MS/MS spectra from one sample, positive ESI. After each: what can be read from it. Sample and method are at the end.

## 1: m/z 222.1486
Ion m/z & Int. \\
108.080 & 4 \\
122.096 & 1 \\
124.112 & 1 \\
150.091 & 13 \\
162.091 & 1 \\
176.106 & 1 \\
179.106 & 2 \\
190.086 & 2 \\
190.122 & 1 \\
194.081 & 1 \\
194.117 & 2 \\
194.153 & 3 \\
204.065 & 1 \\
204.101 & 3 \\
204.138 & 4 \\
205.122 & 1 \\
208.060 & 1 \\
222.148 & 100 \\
Ion formula C13H20NO2+; adduct and structure open. Estimated probability 0.98. It comes off at 194 s.
Peaks:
m/z 222.148 C13H20NO2+ (precursor)
m/z 205.122 C13H17O2+
m/z 204.138 C13H18NO+
m/z 194.153 C12H20NO+
m/z 194.117 C11H16NO2+
m/z 190.122 C12H16NO+
m/z 179.106 C11H15O2+
m/z 176.106 C11H14NO+
m/z 162.091 C10H12NO+
m/z 150.091 C9H12NO+
m/z 124.112 C8H14N+
m/z 122.096 C8H12N+
m/z 108.080 C7H10N+

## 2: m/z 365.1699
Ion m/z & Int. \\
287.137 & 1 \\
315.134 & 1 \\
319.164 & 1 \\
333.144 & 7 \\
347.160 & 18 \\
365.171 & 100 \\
Likely formula C18H24N2O6 ([M+H]+, ion C18H25N2O6+). Estimated probability 0.78. It comes off at 199 s.
Peaks:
m/z 365.171 C18H25N2O6+ (precursor)
m/z 347.160 C18H23N2O5+
m/z 333.144 C17H21N2O5+
m/z 319.164 C17H23N2O4+
m/z 315.134 C17H19N2O4+

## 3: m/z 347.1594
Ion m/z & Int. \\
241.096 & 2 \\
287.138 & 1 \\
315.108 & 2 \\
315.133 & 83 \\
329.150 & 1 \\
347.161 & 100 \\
No annotation. It comes off at 201 s.

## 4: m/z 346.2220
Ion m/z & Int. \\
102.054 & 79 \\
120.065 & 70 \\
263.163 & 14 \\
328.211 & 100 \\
Likely formula C17H31NO6 ([M+H]+, ion C17H32NO6+). Estimated probability 0.96. It comes off at 219 s.
Possible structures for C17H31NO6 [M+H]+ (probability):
CC(O)C(NC(=O)CCCCCCCCCCCC(=O)O)C(=O)O, p=0.30
COC(=O)CCCCCCCCCCC(=O)NC(C(=O)O)C(C)O, p=0.06
3-hydroxylauroyl glutamic acid, CCCCCCCCCC(O)CC(=O)NC(CCC(=O)O)C(=O)O (in silico), p=0.04
none of these, p=0.60
Peaks:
m/z 328.211 C17H30NO5+
m/z 263.163 C16H23O3+
m/z 120.065 C4H10NO3+
m/z 102.054 C4H8NO2+

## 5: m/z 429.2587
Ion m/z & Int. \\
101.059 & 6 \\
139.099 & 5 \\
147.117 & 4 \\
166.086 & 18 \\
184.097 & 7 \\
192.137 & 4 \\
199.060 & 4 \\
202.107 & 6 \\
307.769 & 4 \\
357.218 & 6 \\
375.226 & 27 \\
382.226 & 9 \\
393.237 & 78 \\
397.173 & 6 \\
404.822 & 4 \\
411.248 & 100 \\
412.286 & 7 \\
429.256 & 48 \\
Likely formula C21H36N2O7 ([M+H]+, ion C21H37N2O7+). Estimated probability 0.85. It comes off at 223 s.
Peaks:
m/z 429.256 C21H37N2O7+ (precursor)
m/z 411.248 C21H35N2O6+
m/z 393.237 C21H33N2O5+
m/z 375.226 C21H31N2O4+
m/z 202.107 C9H16NO4+
m/z 199.060 C9H11O5+
m/z 192.137 C12H18NO+
m/z 184.097 C9H14NO3+
m/z 166.086 C9H12NO2+
m/z 147.117 C11H15+
m/z 101.059 C5H9O2+

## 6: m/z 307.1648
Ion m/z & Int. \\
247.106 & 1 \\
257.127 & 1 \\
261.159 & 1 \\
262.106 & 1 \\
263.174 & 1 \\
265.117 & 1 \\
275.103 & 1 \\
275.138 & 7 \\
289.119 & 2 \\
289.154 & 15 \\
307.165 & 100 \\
Likely formula C16H22N2O4 ([M+H]+, ion C16H23N2O4+). Estimated probability 0.86. It comes off at 224 s.
Peaks:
m/z 307.165 C16H23N2O4+ (precursor)
m/z 289.154 C16H21N2O3+
m/z 275.138 C15H19N2O3+
m/z 265.117 C13H17N2O4+
m/z 263.174 C15H23N2O2+
m/z 262.106 C14H16NO4+
m/z 261.159 C15H21N2O2+
m/z 257.127 C15H17N2O2+

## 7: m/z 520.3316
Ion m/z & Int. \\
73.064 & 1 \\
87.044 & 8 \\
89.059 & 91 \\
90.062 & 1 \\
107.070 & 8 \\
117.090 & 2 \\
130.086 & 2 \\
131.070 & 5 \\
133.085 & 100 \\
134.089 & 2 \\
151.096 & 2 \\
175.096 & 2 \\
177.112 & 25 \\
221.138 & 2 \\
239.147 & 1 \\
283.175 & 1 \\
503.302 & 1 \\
undecaethylene glycol, C22H46O12, [M+NH4]+, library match (level 2). SMILES OCCOCCOCCOCCOCCOCCOCCOCCOCCOCCOCCO. It comes off at 226 s.
Peaks:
m/z 221.138 C10H21O5+
m/z 177.112 C8H17O4+
m/z 175.096 C8H15O4+
m/z 133.085 C6H13O3+
m/z 131.070 C6H11O3+
m/z 89.059 C4H9O2+
m/z 87.044 C4H7O2+
m/z 73.064 C4H9O+

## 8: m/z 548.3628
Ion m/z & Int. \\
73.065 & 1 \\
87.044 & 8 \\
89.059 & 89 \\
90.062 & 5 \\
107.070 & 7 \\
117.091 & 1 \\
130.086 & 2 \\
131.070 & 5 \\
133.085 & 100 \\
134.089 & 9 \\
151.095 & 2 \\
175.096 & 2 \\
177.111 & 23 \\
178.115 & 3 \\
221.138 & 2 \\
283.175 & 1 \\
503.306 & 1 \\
Likely formula C24H50O12 ([M+NH4]+, ion C24H54NO12+). Class: Organooxygen compounds. Estimated probability 0.95. It comes off at 228 s.
Possible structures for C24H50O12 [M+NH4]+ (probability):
CCOCCOCCOCCOCCOCCOCCOCCOCCOCCOCCOCCO (in silico), p=0.13
none of these, p=0.87
Peaks:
m/z 177.111 C8H17O4+
m/z 133.085 C6H13O3+
m/z 131.070 C6H11O3+
m/z 107.070 C4H11O3+
m/z 89.059 C4H9O2+
m/z 87.044 C4H7O2+

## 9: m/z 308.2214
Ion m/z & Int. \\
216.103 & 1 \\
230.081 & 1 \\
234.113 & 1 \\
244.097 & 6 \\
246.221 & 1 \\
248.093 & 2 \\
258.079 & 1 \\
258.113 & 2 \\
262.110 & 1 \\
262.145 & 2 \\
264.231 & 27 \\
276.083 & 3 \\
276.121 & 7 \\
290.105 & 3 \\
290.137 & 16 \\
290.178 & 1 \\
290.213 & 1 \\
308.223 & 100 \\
Unassigned. It comes off at 230 s.

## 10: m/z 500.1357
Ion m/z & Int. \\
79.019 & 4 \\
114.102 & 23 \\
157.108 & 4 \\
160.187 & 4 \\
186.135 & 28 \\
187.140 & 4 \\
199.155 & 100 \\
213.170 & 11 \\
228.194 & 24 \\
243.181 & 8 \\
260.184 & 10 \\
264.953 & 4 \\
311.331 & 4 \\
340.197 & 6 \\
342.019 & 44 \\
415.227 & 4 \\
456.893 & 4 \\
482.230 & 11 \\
Not annotated. It comes off at 237 s.

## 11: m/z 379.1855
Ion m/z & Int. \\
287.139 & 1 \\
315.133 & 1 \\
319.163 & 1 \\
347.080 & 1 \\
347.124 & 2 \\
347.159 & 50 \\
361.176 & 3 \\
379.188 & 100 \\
Level 4: C19H26N2O6 | [M+H]+. It comes off at 239 s.
Peaks:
m/z 379.188 C19H27N2O6+ (precursor)
m/z 347.159 C18H23N2O5+

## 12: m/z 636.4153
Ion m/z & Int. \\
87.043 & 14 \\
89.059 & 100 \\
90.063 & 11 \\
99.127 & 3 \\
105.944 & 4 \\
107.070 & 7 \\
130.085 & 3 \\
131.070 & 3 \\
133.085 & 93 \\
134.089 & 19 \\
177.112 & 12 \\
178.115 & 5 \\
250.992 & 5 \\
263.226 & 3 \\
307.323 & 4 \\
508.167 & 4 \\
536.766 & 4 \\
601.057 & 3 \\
Likely formula C28H58O14 ([M+NH4]+, ion C28H62NO14+). Estimated probability 0.91. It comes off at 246 s.
Possible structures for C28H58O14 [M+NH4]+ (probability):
CCOCCOCCOCCOCCOCCOCCOCCOCCOCCOCCOCCOCCOCCO, p=0.19
OCCOCCOCCOCCOCCOCCOCCCCOCCOCCOCCOCCOCCOCCO (in silico), p=0.13
none of these, p=0.68
Peaks:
m/z 177.112 C8H17O4+
m/z 133.085 C6H13O3+
m/z 107.070 C4H11O3+
m/z 89.059 C4H9O2+
m/z 87.043 C4H7O2+

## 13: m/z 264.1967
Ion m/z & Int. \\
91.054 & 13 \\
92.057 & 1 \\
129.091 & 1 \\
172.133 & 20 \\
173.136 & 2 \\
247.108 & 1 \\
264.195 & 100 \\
Likely formula C16H26NO2 ([M]+, ion C16H26NO2+). Estimated probability 0.92. It comes off at 251 s.
Possible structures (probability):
COC(=O)CCCCC[N+](C)(C)Cc1ccccc1 as [M]+ (in silico), p=0.21
methyl 6-[benzyl(ethyl)amino]hexanoate, CCN(CCCCCC(=O)OC)Cc1ccccc1 as [M+H]+, p=0.09
none of these, p=0.70
Peaks:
m/z 264.195 C16H26NO2+ (precursor)
m/z 172.133 C9H18NO2+
m/z 129.091 C7H13O2+
m/z 91.054 C7H7+

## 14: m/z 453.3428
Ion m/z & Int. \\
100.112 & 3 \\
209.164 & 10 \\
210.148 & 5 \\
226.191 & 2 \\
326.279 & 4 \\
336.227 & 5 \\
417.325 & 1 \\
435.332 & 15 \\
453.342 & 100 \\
Ion formula C24H45N4O4+; adduct and structure open. Class: Lactams. Estimated probability 1.00. It comes off at 252 s.
Peaks:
m/z 453.342 C24H45N4O4+ (precursor)
m/z 435.332 C24H43N4O3+
m/z 336.227 C18H30N3O3+
m/z 326.279 C18H36N3O2+
m/z 226.191 C12H24N3O+
m/z 210.148 C12H20NO2+
m/z 209.164 C12H21N2O+
m/z 100.112 C6H14N+

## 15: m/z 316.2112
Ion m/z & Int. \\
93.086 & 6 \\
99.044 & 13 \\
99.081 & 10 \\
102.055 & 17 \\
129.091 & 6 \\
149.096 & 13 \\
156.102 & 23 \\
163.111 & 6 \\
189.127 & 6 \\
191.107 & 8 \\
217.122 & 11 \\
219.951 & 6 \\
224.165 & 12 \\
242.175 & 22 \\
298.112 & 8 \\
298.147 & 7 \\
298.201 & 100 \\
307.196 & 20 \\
Ion formula C16H30NO5+; adduct and structure open. Estimated probability 0.98. It comes off at 255 s.
Peaks:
m/z 298.201 C16H28NO4+
m/z 242.175 C13H24NO3+
m/z 217.122 C14H17O2+
m/z 189.127 C13H17O+
m/z 163.111 C11H15O+
m/z 156.102 C8H14NO2+
m/z 149.096 C10H13O+
m/z 129.091 C7H13O2+
m/z 102.055 C4H8NO2+
m/z 99.081 C6H11O+
m/z 99.044 C5H7O2+

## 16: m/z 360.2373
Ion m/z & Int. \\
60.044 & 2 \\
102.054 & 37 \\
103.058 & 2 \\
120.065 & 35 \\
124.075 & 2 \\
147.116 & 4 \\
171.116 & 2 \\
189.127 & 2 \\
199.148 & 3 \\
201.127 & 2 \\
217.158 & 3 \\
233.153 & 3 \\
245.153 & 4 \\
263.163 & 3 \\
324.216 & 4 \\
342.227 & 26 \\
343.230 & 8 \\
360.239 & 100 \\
Likely formula C18H33NO6 ([M+H]+, ion C18H34NO6+). Estimated probability 0.91. It comes off at 260 s.
Peaks:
m/z 360.239 C18H34NO6+ (precursor)
m/z 342.227 C18H32NO5+
m/z 324.216 C18H30NO4+
m/z 263.163 C16H23O3+
m/z 245.153 C16H21O2+
m/z 233.153 C15H21O2+
m/z 217.158 C15H21O+
m/z 199.148 C15H19+
m/z 189.127 C13H17O+
m/z 171.116 C13H15+
m/z 147.116 C11H15+
m/z 124.075 C7H10NO+
m/z 120.065 C4H10NO3+
m/z 102.054 C4H8NO2+
m/z 60.044 C2H6NO+

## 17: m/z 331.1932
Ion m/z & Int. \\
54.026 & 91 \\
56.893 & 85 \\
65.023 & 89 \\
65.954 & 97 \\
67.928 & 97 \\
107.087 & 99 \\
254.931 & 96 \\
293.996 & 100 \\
Unassigned. It comes off at 263 s.

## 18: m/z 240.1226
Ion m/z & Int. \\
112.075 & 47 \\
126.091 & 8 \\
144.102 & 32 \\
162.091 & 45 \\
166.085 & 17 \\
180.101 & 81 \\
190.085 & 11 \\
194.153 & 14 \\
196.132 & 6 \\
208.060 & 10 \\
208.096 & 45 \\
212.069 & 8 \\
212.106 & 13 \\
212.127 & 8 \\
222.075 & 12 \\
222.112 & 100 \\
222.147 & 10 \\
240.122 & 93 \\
Ion formula C12H18NO4+; adduct and structure open. Estimated probability 1.00. It comes off at 264 s.
Peaks:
m/z 240.122 C12H18NO4+ (precursor)
m/z 222.112 C12H16NO3+
m/z 212.127 C11H18NO3+
m/z 208.096 C11H14NO3+
m/z 196.132 C11H18NO2+
m/z 190.085 C11H12NO2+
m/z 180.101 C10H14NO2+
m/z 166.085 C9H12NO2+
m/z 162.091 C10H12NO+
m/z 144.102 C7H14NO2+
m/z 126.091 C7H12NO+
m/z 112.075 C6H10NO+

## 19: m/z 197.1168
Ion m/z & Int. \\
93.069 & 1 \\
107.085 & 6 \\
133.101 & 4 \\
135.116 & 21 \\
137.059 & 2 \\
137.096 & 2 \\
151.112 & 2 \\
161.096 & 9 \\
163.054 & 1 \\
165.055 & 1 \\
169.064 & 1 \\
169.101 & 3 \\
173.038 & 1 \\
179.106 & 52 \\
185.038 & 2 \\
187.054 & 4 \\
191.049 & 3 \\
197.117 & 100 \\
Loliolide, C11H16O3, [M+H]+, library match (level 2). SMILES CC1(C)CC(O)CC2(C)OC(=O)C=C12 No standard was run, so an isomer is possible. (Organoheterocyclic compounds / Benzofurans). It comes off at 267 s.
Peaks:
m/z 197.117 C11H17O3+ (precursor)
m/z 179.106 C11H15O2+
m/z 161.096 C11H13O+
m/z 151.112 C10H15O+
m/z 137.096 C9H13O+
m/z 137.059 C8H9O2+
m/z 135.116 C10H15+
m/z 133.101 C10H13+
m/z 107.085 C8H11+
m/z 93.069 C7H9+

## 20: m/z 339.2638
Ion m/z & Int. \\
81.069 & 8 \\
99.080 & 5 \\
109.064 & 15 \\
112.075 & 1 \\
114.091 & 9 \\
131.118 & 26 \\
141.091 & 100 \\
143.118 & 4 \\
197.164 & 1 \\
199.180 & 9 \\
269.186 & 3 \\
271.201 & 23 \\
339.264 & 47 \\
Likely formula C19H34N2O3 ([M+H]+, ion C19H35N2O3+). Estimated probability 0.85. It comes off at 269 s.
Peaks:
m/z 339.264 C19H35N2O3+ (precursor)
m/z 271.201 C14H27N2O3+
m/z 199.180 C11H23N2O+
m/z 141.091 C8H13O2+
m/z 131.118 C6H15N2O+
m/z 114.091 C6H12NO+
m/z 109.064 C7H9O+
m/z 99.080 C6H11O+
m/z 81.069 C6H9+

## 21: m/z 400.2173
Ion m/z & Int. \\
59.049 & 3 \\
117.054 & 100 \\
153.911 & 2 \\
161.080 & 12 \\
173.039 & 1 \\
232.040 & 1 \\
Likely formula C16H30O10 ([M+NH4]+, ion C16H34NO10+). Class: Carboxylic acids and derivatives. Estimated probability 0.98. It comes off at 270 s.
Possible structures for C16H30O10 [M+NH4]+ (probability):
COC(=O)COCCOCCOCCOCCOCCOCC(=O)OC, p=0.47
O=C(O)CCOCCOCCOCCOCCOCCOCCC(=O)O, p=0.04
none of these, p=0.49
Peaks:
m/z 161.080 C7H13O4+
m/z 117.054 C5H9O3+

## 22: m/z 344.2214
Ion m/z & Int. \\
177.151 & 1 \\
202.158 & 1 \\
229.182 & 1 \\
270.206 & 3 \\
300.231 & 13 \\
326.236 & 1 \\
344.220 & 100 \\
Ion formula C21H30NO3+; adduct and structure open. Class: Pyridines and derivatives. Estimated probability 1.00. It comes off at 275 s.
Possible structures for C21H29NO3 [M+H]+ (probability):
CCc1cc(CCC2(C3CCCC3)CC(=O)CC(=O)O2)cc(CC)n1, p=0.30
none of these, p=0.70
Peaks:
m/z 344.220 C21H30NO3+ (precursor)
m/z 300.231 C20H30NO+
m/z 202.158 C14H20N+

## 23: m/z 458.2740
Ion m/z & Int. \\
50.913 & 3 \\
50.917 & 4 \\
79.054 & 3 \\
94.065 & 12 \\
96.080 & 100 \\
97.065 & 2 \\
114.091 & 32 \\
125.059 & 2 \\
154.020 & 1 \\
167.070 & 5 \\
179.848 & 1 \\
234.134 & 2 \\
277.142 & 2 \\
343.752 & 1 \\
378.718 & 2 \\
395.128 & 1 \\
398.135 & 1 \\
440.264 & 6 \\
Formula C23H39NO8 ([M+H]+), rings plus double bonds: 5. No structure assigned. It comes off at 276 s.
Peaks:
m/z 440.264 C23H38NO7+
m/z 167.070 C9H11O3+
m/z 114.091 C6H12NO+
m/z 96.080 C6H10N+
m/z 94.065 C6H8N+

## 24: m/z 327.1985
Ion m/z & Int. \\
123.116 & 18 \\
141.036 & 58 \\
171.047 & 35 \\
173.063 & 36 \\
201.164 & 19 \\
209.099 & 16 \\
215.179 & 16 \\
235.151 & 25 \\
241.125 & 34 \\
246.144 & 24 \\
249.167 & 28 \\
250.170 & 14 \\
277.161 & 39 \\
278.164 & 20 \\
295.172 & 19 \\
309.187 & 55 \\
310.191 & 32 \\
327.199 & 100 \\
Ion formula C18H31O3S+; adduct and structure open. Estimated probability 0.97. It comes off at 279 s.
Peaks:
m/z 327.199 C18H31O3S+ (precursor)
m/z 309.187 C18H29O2S+
m/z 295.172 C17H27O2S+
m/z 277.161 C17H25OS+
m/z 249.167 C16H25S+
m/z 241.125 C13H21O2S+
m/z 235.151 C15H23S+
m/z 215.179 C16H23+
m/z 209.099 C12H17OS+
m/z 201.164 C15H21+
m/z 173.063 C8H13O2S+
m/z 171.047 C8H11O2S+
m/z 141.036 C7H9OS+
m/z 123.116 C9H15+

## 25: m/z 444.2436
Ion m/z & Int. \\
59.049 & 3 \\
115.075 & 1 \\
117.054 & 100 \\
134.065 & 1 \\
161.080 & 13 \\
Likely formula C18H34O11 ([M+NH4]+, ion C18H38NO11+). Estimated probability 0.98. It comes off at 282 s.
Possible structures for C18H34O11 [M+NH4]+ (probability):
COC(=O)COCCOCCOCCOCCOCCOCCOCC(=O)OC, p=0.46
O=C(O)CCOCCOCCOCCOCCOCCOCCOCCC(=O)O, p=0.05
none of these, p=0.49
Peaks:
m/z 161.080 C7H13O4+
m/z 117.054 C5H9O3+

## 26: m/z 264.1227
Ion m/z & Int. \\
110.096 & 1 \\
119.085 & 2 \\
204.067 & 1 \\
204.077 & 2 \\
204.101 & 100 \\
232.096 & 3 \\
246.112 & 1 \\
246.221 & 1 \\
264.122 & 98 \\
Ion formula C14H18NO4+; adduct and structure open. Estimated probability 1.00. It comes off at 284 s.
Peaks:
m/z 264.122 C14H18NO4+ (precursor)
m/z 204.101 C12H14NO2+

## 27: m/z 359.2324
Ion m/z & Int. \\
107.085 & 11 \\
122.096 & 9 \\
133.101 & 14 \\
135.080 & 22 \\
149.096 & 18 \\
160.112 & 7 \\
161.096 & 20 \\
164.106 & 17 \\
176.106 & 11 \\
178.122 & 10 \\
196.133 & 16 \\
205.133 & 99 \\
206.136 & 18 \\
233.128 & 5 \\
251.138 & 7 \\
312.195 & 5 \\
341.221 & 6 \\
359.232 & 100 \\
Ion formula C21H31N2O3+; adduct and structure open. Estimated probability 0.93. It comes off at 288 s.
Peaks:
m/z 359.232 C21H31N2O3+ (precursor)
m/z 341.221 C21H29N2O2+
m/z 312.195 C20H26NO2+
m/z 251.138 C13H19N2O3+
m/z 233.128 C13H17N2O2+
m/z 205.133 C12H17N2O+
m/z 196.133 C11H18NO2+
m/z 178.122 C11H16NO+
m/z 176.106 C11H14NO+
m/z 164.106 C10H14NO+
m/z 161.096 C11H13O+
m/z 160.112 C11H14N+
m/z 149.096 C10H13O+
m/z 135.080 C9H11O+
m/z 133.101 C10H13+
m/z 122.096 C8H12N+
m/z 107.085 C8H11+

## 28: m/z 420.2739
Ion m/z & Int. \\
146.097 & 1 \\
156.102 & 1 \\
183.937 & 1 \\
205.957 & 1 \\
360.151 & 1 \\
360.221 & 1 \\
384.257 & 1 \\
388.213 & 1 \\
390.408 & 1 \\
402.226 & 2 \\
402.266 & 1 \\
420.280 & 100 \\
No confident match or formula. It comes off at 289 s.

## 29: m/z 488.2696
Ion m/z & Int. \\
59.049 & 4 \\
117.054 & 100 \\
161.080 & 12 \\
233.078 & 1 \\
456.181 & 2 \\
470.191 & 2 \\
Likely formula C20H38O12 ([M+NH4]+, ion C20H42NO12+). Class: Carboxylic acids and derivatives. Estimated probability 0.94. It comes off at 291 s.
Possible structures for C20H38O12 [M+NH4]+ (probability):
COC(=O)COCCOCCOCCOCCOCCOCCOCCOCC(=O)OC, p=0.46
O=C(O)CCOCCOCCOCCOCCOCCOCCOCCOCCC(=O)O, p=0.08
none of these, p=0.46
Peaks:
m/z 161.080 C7H13O4+
m/z 117.054 C5H9O3+
m/z 59.049 C3H7O+

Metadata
Mass spectrometer: Q Exactive
Study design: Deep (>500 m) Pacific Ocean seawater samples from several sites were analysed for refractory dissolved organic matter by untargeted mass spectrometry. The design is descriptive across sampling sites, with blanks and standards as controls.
Run type: standard
Study: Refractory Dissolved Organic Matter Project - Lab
